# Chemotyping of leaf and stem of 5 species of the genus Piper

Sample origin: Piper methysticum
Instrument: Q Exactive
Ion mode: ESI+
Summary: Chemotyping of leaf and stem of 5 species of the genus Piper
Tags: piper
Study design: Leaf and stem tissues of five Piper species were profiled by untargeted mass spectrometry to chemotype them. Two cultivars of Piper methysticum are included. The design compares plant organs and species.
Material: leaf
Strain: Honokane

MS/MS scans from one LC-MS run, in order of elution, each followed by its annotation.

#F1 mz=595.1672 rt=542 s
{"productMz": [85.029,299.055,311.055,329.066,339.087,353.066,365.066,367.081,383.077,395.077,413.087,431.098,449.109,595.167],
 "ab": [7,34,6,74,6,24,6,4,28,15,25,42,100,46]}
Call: Composition C27H31O15+; not identified further. Confidence 1.00.
Fragment ions: 85.029 C4H5O2+ | 299.055 C16H11O6+ | 311.055 C17H11O6+ | 329.066 C17H13O7+ | 339.087 C19H15O6+ | 353.066 C19H13O7+ | 367.081 C20H15O7+ | 383.077 C20H15O8+ | 413.087 C21H17O9+ | 431.098 C21H19O10+ | 449.109 C21H21O11+ | 595.167 precursor

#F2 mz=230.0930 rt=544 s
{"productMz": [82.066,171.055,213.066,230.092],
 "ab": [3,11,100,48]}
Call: C12H12N3O2+; most likely C12H11N3O2 as [M+H]+. No structure assigned. Confidence 0.73.
Fragment ions: 171.055 C10H7N2O+ (C2H5NO lost) | 213.066 C12H9N2O2+ (NH3 lost) | 230.092 precursor

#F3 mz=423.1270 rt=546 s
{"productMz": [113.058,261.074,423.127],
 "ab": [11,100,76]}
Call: C18H24NaO10+; most likely C18H24O10 as [M+Na]+. No structure assigned. Confidence 1.00.
Fragment ions: 113.058 C4H10NaO2+ | 261.074 C12H14NaO5+ | 423.127 precursor

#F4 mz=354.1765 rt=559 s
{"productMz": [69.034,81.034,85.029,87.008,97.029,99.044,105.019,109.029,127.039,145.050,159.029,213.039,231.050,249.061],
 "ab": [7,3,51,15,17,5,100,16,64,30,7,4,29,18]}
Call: C14H28NO9+; most likely C14H24O9 as [M+NH4]+. No structure assigned. Class: Fatty Acyls. Confidence 1.00.
Fragment ions: 69.034 C4H5O+ | 85.029 C4H5O2+ | 87.008 C3H3O3+ | 97.029 C5H5O2+ | 99.044 C5H7O2+ | 105.019 C3H5O4+ | 109.029 C6H5O2+ | 127.039 C6H7O3+ | 145.050 C6H9O4+ | 159.029 C6H7O5+
Candidates for C14H24O9 [M+NH4]+, with the chance of each: CC(C)CCOC1OC(COC(=O)CC(=O)O)C(O)C(O)C1O (in silico) 0.07 | CCCCCOC1OC(COC(=O)CC(=O)O)C(O)C(O)C1O (in silico) 0.05 | none of these 0.88

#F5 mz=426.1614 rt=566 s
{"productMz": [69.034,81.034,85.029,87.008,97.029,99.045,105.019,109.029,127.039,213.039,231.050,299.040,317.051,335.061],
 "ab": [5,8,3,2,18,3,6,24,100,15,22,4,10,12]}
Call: C16H28NO12+; most likely C16H24O12 as [M+NH4]+. No structure assigned. Confidence 0.99.
Fragment ions: 69.034 C4H5O+ | 81.034 C5H5O+ | 97.029 C5H5O2+ | 105.019 C3H5O4+ | 109.029 C6H5O2+ | 127.039 C6H7O3+ | 213.039 C9H9O6+ | 231.050 C9H11O7+

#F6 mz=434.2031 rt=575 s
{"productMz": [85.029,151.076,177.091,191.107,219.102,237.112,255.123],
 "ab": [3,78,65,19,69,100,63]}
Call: C19H32NO10+; most likely C19H28O10 as [M+NH4]+. No structure assigned. Class: Fatty Acyls. Confidence 0.99.
Fragment ions: 151.076 C9H11O2+ | 177.091 C11H13O2+ | 191.107 C12H15O2+ | 219.102 C13H15O3+ | 237.112 C13H17O4+ | 255.123 C13H19O5+

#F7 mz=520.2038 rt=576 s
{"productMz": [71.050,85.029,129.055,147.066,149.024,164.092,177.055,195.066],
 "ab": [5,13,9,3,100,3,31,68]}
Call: C22H34NO13+; most likely C22H30O13 as [M+NH4]+. No structure assigned. Confidence 0.99.
Fragment ions: 71.050 C4H7O+ | 85.029 C4H5O2+ | 129.055 C6H9O3+ | 149.024 C8H5O3+ | 177.055 C10H9O3+ | 195.066 C10H11O4+

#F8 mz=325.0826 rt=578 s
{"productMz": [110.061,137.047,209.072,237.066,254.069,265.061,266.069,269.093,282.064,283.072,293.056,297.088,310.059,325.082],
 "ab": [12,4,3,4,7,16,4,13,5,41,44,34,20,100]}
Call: C17H13N2O5+; most likely C17H12N2O5 as [M+H]+. No structure assigned. Confidence 0.75.
Fragment ions: 209.072 C13H9N2O+ | 237.066 C14H9N2O2+ (C3H4O3 lost) | 254.069 C14H10N2O3+• | 265.061 C15H9N2O3+ (C2H4O2 lost) | 269.093 C15H13N2O3+ (C2O2 lost) | 282.064 C15H10N2O4+• | 283.072 C15H11N2O4+ (C2H2O lost) | 293.056 C16H9N2O4+ (CH4O lost) | 297.088 C16H13N2O4+ (CO lost) | 310.059 C16H10N2O5+• | 325.082 precursor

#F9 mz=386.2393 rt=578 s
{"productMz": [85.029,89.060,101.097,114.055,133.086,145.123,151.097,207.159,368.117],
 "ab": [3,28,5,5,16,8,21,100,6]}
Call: C16H36NO9+; most likely C16H32O9 as [M+NH4]+. No structure assigned. Class: Organooxygen compounds. Confidence 0.99.
Fragment ions: 89.060 C4H9O2+ | 101.097 C6H13O+ | 133.086 C6H13O3+ | 145.123 C8H17O2+ | 151.097 C6H15O4+ | 207.159 C10H23O4+
Candidates for C16H32O9 [M+NH4]+, with the chance of each: CCCCOCCOCCOCCOC1OC(CO)C(O)C(O)C1O (in silico) 0.22 | none of these 0.78

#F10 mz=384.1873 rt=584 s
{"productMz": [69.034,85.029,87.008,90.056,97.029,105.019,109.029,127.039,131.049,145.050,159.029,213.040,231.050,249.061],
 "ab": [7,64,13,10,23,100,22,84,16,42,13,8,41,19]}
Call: C15H30NO10+; most likely C15H26O10 as [M+NH4]+. No structure assigned. Class: Organooxygen compounds. Confidence 0.99.
Fragment ions: 69.034 C4H5O+ | 85.029 C4H5O2+ | 87.008 C3H3O3+ | 97.029 C5H5O2+ | 105.019 C3H5O4+ | 109.029 C6H5O2+ | 127.039 C6H7O3+ | 131.049 C9H7O+ | 145.050 C6H9O4+ | 159.029 C6H7O5+
Candidates for C15H26O10 [M+NH4]+, with the chance of each: CCCCOCCOC1OC(COC(=O)CC(=O)O)C(O)C(O)C1O (in silico) 0.19 | none of these 0.81

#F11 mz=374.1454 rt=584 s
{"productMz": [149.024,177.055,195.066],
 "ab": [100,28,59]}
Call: C16H24NO9+; most likely C16H20O9 as [M+NH4]+. No structure assigned. Class: Organooxygen compounds. Confidence 0.99.
Fragment ions: 149.024 C8H5O3+ | 177.055 C10H9O3+ | 195.066 C10H11O4+
Candidates for C16H20O9 [M+NH4]+, with the chance of each: CCOC(=O)c1ccccc1C(=O)OC1OC(CO)C(O)C(O)C1O (in silico) 0.17 | none of these 0.83

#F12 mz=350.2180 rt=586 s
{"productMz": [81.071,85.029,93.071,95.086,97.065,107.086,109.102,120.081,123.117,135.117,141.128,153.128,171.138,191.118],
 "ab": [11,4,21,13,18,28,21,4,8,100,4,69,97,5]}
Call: C16H32NO7+; most likely C16H28O7 as [M+NH4]+. No structure assigned. Confidence 0.99.
Fragment ions: 81.071 C6H9+ | 85.029 C4H5O2+ | 93.071 C7H9+ | 95.086 C7H11+ | 97.065 C6H9O+ | 107.086 C8H11+ | 109.102 C8H13+ | 123.117 C9H15+ | 135.117 C10H15+ | 141.128 C9H17O+ | 153.128 C10H17O+ | 171.138 C10H19O2+

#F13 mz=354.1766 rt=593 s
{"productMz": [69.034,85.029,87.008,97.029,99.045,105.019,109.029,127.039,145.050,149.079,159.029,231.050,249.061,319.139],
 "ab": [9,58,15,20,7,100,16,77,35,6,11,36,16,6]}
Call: C14H28NO9+; most likely C14H24O9 as [M+NH4]+. No structure assigned. Class: Fatty Acyls. Confidence 0.99.
Fragment ions: 69.034 C4H5O+ | 85.029 C4H5O2+ | 87.008 C3H3O3+ | 97.029 C5H5O2+ | 99.045 C5H7O2+ | 105.019 C3H5O4+ | 109.029 C6H5O2+ | 127.039 C6H7O3+ | 145.050 C6H9O4+ | 159.029 C6H7O5+ | 319.139 C14H23O8+ (H2O + NH3 lost)
Candidates for C14H24O9 [M+NH4]+, with the chance of each: CC(C)CCOC1OC(COC(=O)CC(=O)O)C(O)C(O)C1O (in silico) 0.07 | CCCCCOC1OC(COC(=O)CC(=O)O)C(O)C(O)C1O (in silico) 0.05 | none of these 0.88

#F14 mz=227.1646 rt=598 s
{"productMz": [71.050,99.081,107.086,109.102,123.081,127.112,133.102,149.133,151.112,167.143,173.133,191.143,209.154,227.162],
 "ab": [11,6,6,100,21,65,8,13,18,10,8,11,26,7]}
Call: C13H23O3+; most likely C13H22O3 as [M+H]+. No structure assigned. Confidence 0.88.
Fragment ions: 71.050 C4H7O+ | 99.081 C6H11O+ | 107.086 C8H11+ | 109.102 C8H13+ | 123.081 C8H11O+ | 127.112 C8H15O+ | 133.102 C10H13+ (C3H10O3 lost) | 149.133 C11H17+ (C2H6O3 lost) | 151.112 C10H15O+ (C3H8O2 lost) | 167.143 C11H19O+ (C2H4O2 lost) | 173.133 C13H17+ (3 H2O lost) | 191.143 C13H19O+ (2 H2O lost) | 209.154 C13H21O2+ (H2O lost)
Candidates for C13H22O3 [M+H]+, with the chance of each: 6,6-dimethyl-2,5,10-undecanetrione, CC(=O)CCCC(C)(C)C(=O)CCC(C)=O 0.19 | none of these 0.81

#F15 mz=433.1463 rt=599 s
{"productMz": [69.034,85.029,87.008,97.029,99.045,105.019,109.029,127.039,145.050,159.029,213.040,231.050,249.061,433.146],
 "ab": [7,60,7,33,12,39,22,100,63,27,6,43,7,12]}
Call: C17H25N2O11+; most likely C17H21NO11 as [M+NH4]+. No structure assigned. Class: Organooxygen compounds. Confidence 0.95.
Fragment ions: 69.034 C4H5O+ | 85.029 C4H5O2+ | 87.008 C3H3O3+ | 97.029 C5H5O2+ | 99.045 C5H7O2+ | 105.019 C3H5O4+ | 109.029 C6H5O2+ | 127.039 C6H7O3+ | 145.050 C6H9O4+ | 159.029 C6H7O5+ | 213.040 C9H9O6+ | 231.050 C9H11O7+ | 249.061 C9H13O8+ | 433.146 precursor
Candidates for C17H21NO11 [M+NH4]+, with the chance of each: N#CC=C1C=CC(O)C(O)C1OC1OC(COC(=O)CC(=O)O)C(O)C(O)C1O (in silico) 0.07 | O=C(O)CC(=O)OCC1OC(Oc2ccc(CC[N+](=O)[O-])cc2)C(O)C(O)C1O (in silico) 0.04 | none of these 0.89

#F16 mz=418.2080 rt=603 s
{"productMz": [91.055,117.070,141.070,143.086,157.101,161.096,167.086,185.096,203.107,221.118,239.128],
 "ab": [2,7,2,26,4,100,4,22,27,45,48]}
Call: C19H32NO9+; most likely C19H28O9 as [M+NH4]+. No structure assigned. Confidence 0.99.
Fragment ions: 117.070 C9H9+ | 143.086 C11H11+ | 157.101 C12H13+ | 161.096 C11H13O+ | 167.086 C13H11+ | 185.096 C13H13O+ | 203.107 C13H15O2+ | 221.118 C13H17O3+ | 239.128 C13H19O4+

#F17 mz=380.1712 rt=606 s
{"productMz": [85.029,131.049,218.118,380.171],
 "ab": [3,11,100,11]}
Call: Composition C19H26NO7+; not identified further. Confidence 0.98.
Fragment ions: 131.049 C9H7O+ | 218.118 C13H16NO2+ | 380.171 precursor

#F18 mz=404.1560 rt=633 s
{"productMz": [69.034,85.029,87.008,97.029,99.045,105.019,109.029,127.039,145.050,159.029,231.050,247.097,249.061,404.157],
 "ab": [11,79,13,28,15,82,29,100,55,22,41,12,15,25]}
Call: C17H26NO10+; most likely C17H22O10 as [M+NH4]+. No structure assigned. Confidence 1.00.
Fragment ions: 69.034 C4H5O+ | 85.029 C4H5O2+ | 87.008 C3H3O3+ | 97.029 C5H5O2+ | 99.045 C5H7O2+ | 105.019 C3H5O4+ | 109.029 C6H5O2+ | 127.039 C6H7O3+ | 145.050 C6H9O4+ | 159.029 C6H7O5+ | 231.050 C9H11O7+ | 247.097 C14H15O4+ | 249.061 C9H13O8+ | 404.157 precursor
Candidates for C17H22O10 [M+NH4]+, with the chance of each: O=C(O)CC(=O)OCC1OC(OCCc2ccc(O)cc2)C(O)C(O)C1O 0.15 | O=C(O)CC(=O)OCC1OC(Oc2ccc(CCO)cc2)C(O)C(O)C1O (in silico) 0.05 | none of these 0.80

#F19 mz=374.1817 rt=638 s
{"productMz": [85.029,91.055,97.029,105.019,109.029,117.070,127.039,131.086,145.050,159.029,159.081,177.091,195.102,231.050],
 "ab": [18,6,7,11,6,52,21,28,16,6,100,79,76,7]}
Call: C17H28NO8+; most likely C17H24O8 as [M+NH4]+. No structure assigned. Class: Fatty Acyls. Confidence 0.98.
Fragment ions: 85.029 C4H5O2+ | 91.055 C7H7+ | 97.029 C5H5O2+ | 105.019 C3H5O4+ | 109.029 C6H5O2+ | 117.070 C9H9+ | 127.039 C6H7O3+ | 131.086 C10H11+ | 145.050 C6H9O4+ | 159.029 C6H7O5+ | 159.081 C11H11O+ | 177.091 C11H13O2+ | 195.102 C11H15O3+ | 231.050 C9H11O7+
Candidates for C17H24O8 [M+NH4]+, with the chance of each: Benzenepentanoic acid, beta-(hexopyranosyloxy)-, O=C(O)CC(CCc1ccccc1)OC1OC(CO)C(O)C(O)C1O 0.11 | none of these 0.89

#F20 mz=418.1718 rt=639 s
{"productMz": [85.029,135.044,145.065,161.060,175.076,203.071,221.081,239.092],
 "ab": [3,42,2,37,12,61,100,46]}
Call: C18H28NO10+; most likely C18H24O10 as [M+NH4]+. No structure assigned. Class: Fatty Acyls. Confidence 0.99.
Fragment ions: 135.044 C8H7O2+ | 161.060 C10H9O2+ | 175.076 C11H11O2+ | 203.071 C12H11O3+ | 221.081 C12H13O4+ | 239.092 C12H15O5+

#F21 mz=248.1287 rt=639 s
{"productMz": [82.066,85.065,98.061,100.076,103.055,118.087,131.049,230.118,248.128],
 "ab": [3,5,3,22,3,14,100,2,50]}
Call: C14H18NO3+; most likely C14H17NO3 as [M+H]+. No structure assigned. Class: Cinnamic acids and derivatives. Confidence 0.93.
Fragment ions: 85.065 C5H9O+ | 100.076 C5H10NO+ | 118.087 C5H12NO2+ | 131.049 C9H7O+ | 248.128 precursor
Candidates for C14H17NO3 [M+H]+, with the chance of each: O=C(C=Cc1ccccc1)N1CCC(O)C(O)C1 0.26 | none of these 0.74

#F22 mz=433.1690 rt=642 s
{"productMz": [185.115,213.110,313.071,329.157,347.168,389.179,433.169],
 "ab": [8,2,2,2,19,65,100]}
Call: C17H30NaO11+; most likely C17H30O11 as [M+Na]+. No structure assigned. Confidence 0.97.
Fragment ions: 185.115 C8H18NaO3+ | 347.168 C14H28NaO8+ (C3H2O3 lost) | 389.179 C16H30NaO9+ (CO2 lost) | 433.169 precursor

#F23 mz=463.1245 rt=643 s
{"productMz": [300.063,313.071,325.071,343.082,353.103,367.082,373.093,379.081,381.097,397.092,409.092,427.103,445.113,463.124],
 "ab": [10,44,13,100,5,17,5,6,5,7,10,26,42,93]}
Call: Composition C22H23O11+; not identified further. Class: Flavonoids. Confidence 1.00.
Fragment ions: 300.063 C16H12O6+• | 313.071 C17H13O6+ | 325.071 C18H13O6+ | 343.082 C18H15O7+ | 353.103 C20H17O6+ | 367.082 C20H15O7+ (C2H8O4 lost) | 373.093 C19H17O8+ (C3H6O3 lost) | 379.081 C21H15O7+ (CH8O4 lost) | 381.097 C21H17O7+ (CH6O4 lost) | 397.092 C21H17O8+ (CH6O3 lost) | 409.092 C22H17O8+ (3 H2O lost) | 427.103 C22H19O9+ (2 H2O lost) | 445.113 C22H21O10+ (H2O lost) | 463.124 precursor

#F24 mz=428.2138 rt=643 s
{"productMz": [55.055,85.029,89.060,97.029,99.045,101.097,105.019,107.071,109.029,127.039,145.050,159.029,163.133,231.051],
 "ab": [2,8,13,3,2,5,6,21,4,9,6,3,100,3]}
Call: C17H34NO11+; most likely C17H30O11 as [M+NH4]+. No structure assigned. Class: Organooxygen compounds. Confidence 1.00.
Fragment ions: 85.029 C4H5O2+ | 89.060 C4H9O2+ | 101.097 C6H13O+ | 105.019 C3H5O4+ | 107.071 C4H11O3+ | 109.029 C6H5O2+ | 127.039 C6H7O3+ | 145.050 C6H9O4+ | 163.133 C8H19O3+
Candidates for C17H30O11 [M+NH4]+, with the chance of each: CCCCOCCOCCOC1OC(COC(=O)CC(=O)O)C(O)C(O)C1O (in silico) 0.22 | none of these 0.78

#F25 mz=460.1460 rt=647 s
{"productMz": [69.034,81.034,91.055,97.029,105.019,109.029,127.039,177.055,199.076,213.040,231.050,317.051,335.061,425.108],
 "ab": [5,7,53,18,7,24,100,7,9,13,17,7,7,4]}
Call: C19H26NO12+; most likely C19H22O12 as [M+NH4]+. No structure assigned. Class: Carboxylic acids and derivatives. Confidence 0.97.
Fragment ions: 69.034 C4H5O+ | 81.034 C5H5O+ | 91.055 C7H7+ | 97.029 C5H5O2+ | 105.019 C3H5O4+ | 109.029 C6H5O2+ | 127.039 C6H7O3+ | 177.055 C10H9O3+ | 199.076 C13H11O2+ | 213.040 C9H9O6+ | 231.050 C9H11O7+ | 317.051 C12H13O10+ | 335.061 C12H15O11+ | 425.108 C19H21O11+ (H2O + NH3 lost)

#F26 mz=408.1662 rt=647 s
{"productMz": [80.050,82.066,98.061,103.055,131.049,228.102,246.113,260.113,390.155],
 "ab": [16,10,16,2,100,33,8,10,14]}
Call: C20H26NO8+; most likely C20H25NO8 as [M+H]+. No structure assigned. Class: Cinnamic acids and derivatives. Confidence 0.98.
Fragment ions: 80.050 C5H6N+ | 82.066 C5H8N+ | 98.061 C5H8NO+ | 131.049 C9H7O+ | 228.102 C14H14NO2+ | 246.113 C14H16NO3+ | 260.113 C11H18NO6+ | 390.155 C20H24NO7+ (H2O lost)

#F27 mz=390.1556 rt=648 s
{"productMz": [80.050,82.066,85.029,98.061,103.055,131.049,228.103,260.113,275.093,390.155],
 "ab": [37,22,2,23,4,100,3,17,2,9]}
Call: Composition C20H24NO7+; not identified further. Confidence 0.96.
Fragment ions: 80.050 C5H6N+ | 82.066 C5H8N+ | 98.061 C5H8NO+ | 131.049 C9H7O+ | 260.113 C11H18NO6+ | 390.155 precursor

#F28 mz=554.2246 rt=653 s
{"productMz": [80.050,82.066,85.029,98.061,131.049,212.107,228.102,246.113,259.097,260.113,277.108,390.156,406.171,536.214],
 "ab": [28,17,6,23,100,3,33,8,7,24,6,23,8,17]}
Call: Composition C26H36NO12+; not identified further. Confidence 0.99.
Fragment ions: 80.050 C5H6N+ | 82.066 C5H8N+ | 85.029 C4H5O2+ | 98.061 C5H8NO+ | 131.049 C9H7O+ | 228.102 C14H14NO2+ | 246.113 C14H16NO3+ | 259.097 C15H15O4+ | 260.113 C11H18NO6+ | 277.108 C15H17O5+ | 390.156 C20H24NO7+ | 406.171 C17H28NO10+ | 536.214 C26H34NO11+ (H2O lost)

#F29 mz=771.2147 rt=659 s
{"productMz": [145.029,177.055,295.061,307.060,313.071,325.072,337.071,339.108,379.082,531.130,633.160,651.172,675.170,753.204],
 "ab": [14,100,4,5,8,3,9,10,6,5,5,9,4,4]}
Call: Composition C37H39O18+; not identified further. Class: Flavonoids. Confidence 1.00.
Fragment ions: 145.029 C9H5O2+ | 177.055 C10H9O3+ | 307.060 C18H11O5+ | 313.071 C17H13O6+ | 337.071 C19H13O6+ | 339.108 C16H19O8+ | 379.082 C21H15O7+ | 531.130 C29H23O10+ | 633.160 C33H29O13+ | 651.172 C33H31O14+ | 753.204 C37H37O17+ (H2O lost)

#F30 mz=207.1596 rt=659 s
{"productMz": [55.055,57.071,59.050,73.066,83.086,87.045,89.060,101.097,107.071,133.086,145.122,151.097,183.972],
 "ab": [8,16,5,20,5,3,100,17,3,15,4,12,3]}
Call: C10H22O4, seen as [M+H]+; assigned to Triethylene glycol monobutyl ether, CCCCOCCOCCOCCO. Class: Organooxygen compounds. Confidence 0.95.
Fragment ions: 55.055 C4H7+ | 57.071 C4H9+ (*CCCC) | 59.050 C3H7O+ | 73.066 C4H9O+ (*OCCCC) | 83.086 C6H11+ | 89.060 C4H9O2+ (*CCOCCO) | 101.097 C6H13O+ (*CCOCCCC) | 133.086 C6H13O3+ (*CCOCCOCCO) | 151.097 C6H15O4+ (*OCCOCCOCCO)
Candidates for C10H22O4 [M+H]+, with the chance of each: Triethylene glycol monobutyl ether, CCCCOCCOCCOCCO 0.95 | none of these 0.05

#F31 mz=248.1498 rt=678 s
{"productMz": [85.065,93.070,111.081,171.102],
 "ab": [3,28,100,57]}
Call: C11H22NO5+; most likely C11H18O5 as [M+NH4]+. No structure assigned. Class: Carboxylic acids and derivatives. Confidence 0.99.
Fragment ions: 93.070 C7H9+ | 111.081 C7H11O+ | 171.102 C9H15O3+ (C2H7NO2 lost)
Candidates for C11H18O5 [M+NH4]+, with the chance of each: [(2S,3R,6S)-3-acetyloxy-6-methyloxan-2-yl]methyl acetate, CC(=O)OCC1OC(C)CCC1OC(C)=O 0.06 | CC(=O)OC1CC(C)OC(C)C1OC(C)=O (in silico) 0.03 | [(2S,4R)-4-acetyloxy-6-methyloxan-2-yl]methyl acetate, CC(=O)OCC1CC(OC(C)=O)CC(C)O1 0.03 | none of these 0.88

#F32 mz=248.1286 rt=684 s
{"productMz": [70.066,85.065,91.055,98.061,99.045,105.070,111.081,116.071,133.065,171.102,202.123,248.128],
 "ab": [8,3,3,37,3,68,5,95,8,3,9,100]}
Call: Composition C14H18NO3+; not identified further. Class: Carboxylic acids and derivatives. Confidence 0.98.
Fragment ions: 70.066 C4H8N+ | 98.061 C5H8NO+ | 105.070 C8H9+ | 111.081 C7H11O+ | 116.071 C5H10NO2+ | 133.065 C9H9O+ | 202.123 C13H16NO+ (CH2O2 lost) | 248.128 precursor

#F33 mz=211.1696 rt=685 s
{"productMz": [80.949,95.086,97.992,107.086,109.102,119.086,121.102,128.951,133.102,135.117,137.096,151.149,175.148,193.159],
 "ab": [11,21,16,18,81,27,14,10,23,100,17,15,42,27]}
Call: Composition C13H23O2+; not identified further. Confidence 1.00.
Fragment ions: 95.086 C7H11+ | 107.086 C8H11+ | 109.102 C8H13+ | 121.102 C9H13+ (C4H10O2 lost) | 133.102 C10H13+ (C3H10O2 lost) | 135.117 C10H15+ (C3H8O2 lost) | 137.096 C9H13O+ (C4H10O lost) | 151.149 C11H19+ (C2H4O2 lost) | 175.148 C13H19+ (2 H2O lost) | 193.159 C13H21O+ (H2O lost)
